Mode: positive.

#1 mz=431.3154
78.955 9 | 105.072 8 | 121.101 13 C9H13+ | 131.081 8 | 133.102 13 | 157.099 13 | 159.116 22 C12H15+ | 163.055 8 C13H7+ | 185.128 12 | 200.150 7 | 217.194 9 C16H25+ | 253.195 44 C19H25+ | 254.193 11 | 271.207 85 C19H27O+ | 272.207 25 | 273.206 7 C15H29O4+ | 355.264 14 C24H35O2+ loss of C3H8O2 | 395.297 10 | 413.305 27 C27H41O3+ loss of H2O | 414.309 9 | 429.285 8 | 431.317 100 precursor
-> Likely formula C27H42O4 ([M+H]+, ion C27H43O4+). Estimated probability 0.91. RT 363 s.

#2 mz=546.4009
87.044 14 C4H7O2+ | 89.059 36 | 95.085 7 C7H11+ | 102.068 9 | 121.063 24 | 133.087 43 | 147.114 7 | 165.091 10 C10H13O2+ | 177.111 14 | 221.137 9 | 231.213 12 | 247.205 19 C17H27O+ | 291.229 23 C19H31O2+ | 351.251 10 | 403.235 22 | 411.282 8 | 471.299 18 | 529.375 75 C29H53O8+ loss of NH3 | 530.380 24 | 531.381 10 | 543.380 7 | 546.400 100 precursor
-> Likely formula C29H52O8 ([M+NH4]+, ion C29H56NO8+). Estimated probability 0.98. RT 386 s.
Ranked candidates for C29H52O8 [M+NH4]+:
- CCCCCCCCCc1ccc(OCCOCCOCCOCCOCCOCCOCCO)cc1 0.42
- CCCCCCC(C)(C)c1ccc(OCCOCCOCCOCCOCCOCCOCCO)cc1 0.15
- CC(C)CCCCCCc1ccc(OCCOCCOCCOCCOCCOCCOCCO)cc1 0.04
- not listed 0.39

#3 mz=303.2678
81.033 35 C5H5O+ | 81.069 13 C6H9+ | 83.085 38 C6H11+ | 94.071 9 | 95.050 8 | 95.086 36 C7H11+ | 97.101 21 C7H13+ | 107.085 14 C8H11+ | 119.086 14 C9H11+ | 121.101 13 C9H13+ | 123.080 15 C8H11O+ | 131.085 23 C10H11+ | 133.105 12 | 135.082 9 | 135.117 23 C10H15+ | 137.094 10 | 159.115 10 | 173.135 9 | 177.165 9 | 221.222 8 | 285.255 9 | 303.268 100 precursor
-> Ion formula C21H35O+; adduct and structure open. Estimated probability 1.00. RT 439 s.

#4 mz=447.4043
85.102 5 C6H13+ | 89.061 30 | 90.062 6 | 97.097 5 | 107.072 8 | 125.129 6 | 127.148 8 C9H19+ | 133.086 30 | 151.095 7 | 177.111 20 | 183.173 9 | 195.121 67 C8H19O5+ | 196.127 4 | 281.153 7 | 311.289 15 | 317.240 5 | 349.235 4 | 359.043 5 | 385.366 6 C24H49O3+ loss of C2H6O2 | 445.238 13 | 445.376 4 | 447.406 100 precursor
-> Likely formula C26H54O5 ([M+H]+, ion C26H55O5+). Estimated probability 0.90. RT 512 s.
Ranked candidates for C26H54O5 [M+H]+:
- 2-[2-[2-(2-octadecoxyethoxy)ethoxy]ethoxy]ethanol, CCCCCCCCCCCCCCCCCCOCCOCCOCCOCCO 0.49
- not listed 0.51

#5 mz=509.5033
89.877 2 | 205.108 3 | 226.217 12 C14H28NO+ | 227.198 6 | 243.243 3 C14H31N2O+ | 243.262 3 | 244.241 2 | 253.268 7 | 254.248 41 C16H32NO+ | 255.250 7 | 271.274 14 C16H35N2O+ | 272.277 7 | 281.297 14 | 282.279 55 C18H36NO+ | 283.284 9 | 299.307 10 | 300.312 3 | 310.312 6 C20H40NO+ | 311.312 3 | 389.200 2 | 507.325 4 | 509.504 100 precursor
-> Likely formula C32H64N2O2 ([M+H]+, ion C32H65N2O2+). Estimated probability 0.93. RT 583 s.
Ranked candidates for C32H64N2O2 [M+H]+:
- N-[2-(tetradecanoylamino)ethyl]hexadecanamide, CCCCCCCCCCCCCCCC(=O)NCCNC(=O)CCCCCCCCCCCCC 0.50
- not listed 0.50

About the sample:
Organism or sample type: Homo sapiens
Acquired on: maXis
Study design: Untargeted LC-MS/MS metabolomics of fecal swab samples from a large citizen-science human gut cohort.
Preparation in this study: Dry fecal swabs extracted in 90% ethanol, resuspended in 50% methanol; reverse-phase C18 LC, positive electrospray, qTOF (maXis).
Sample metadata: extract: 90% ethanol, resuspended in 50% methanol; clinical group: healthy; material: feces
Dataset: AmericanGut3K dataset
Tags: Fecal
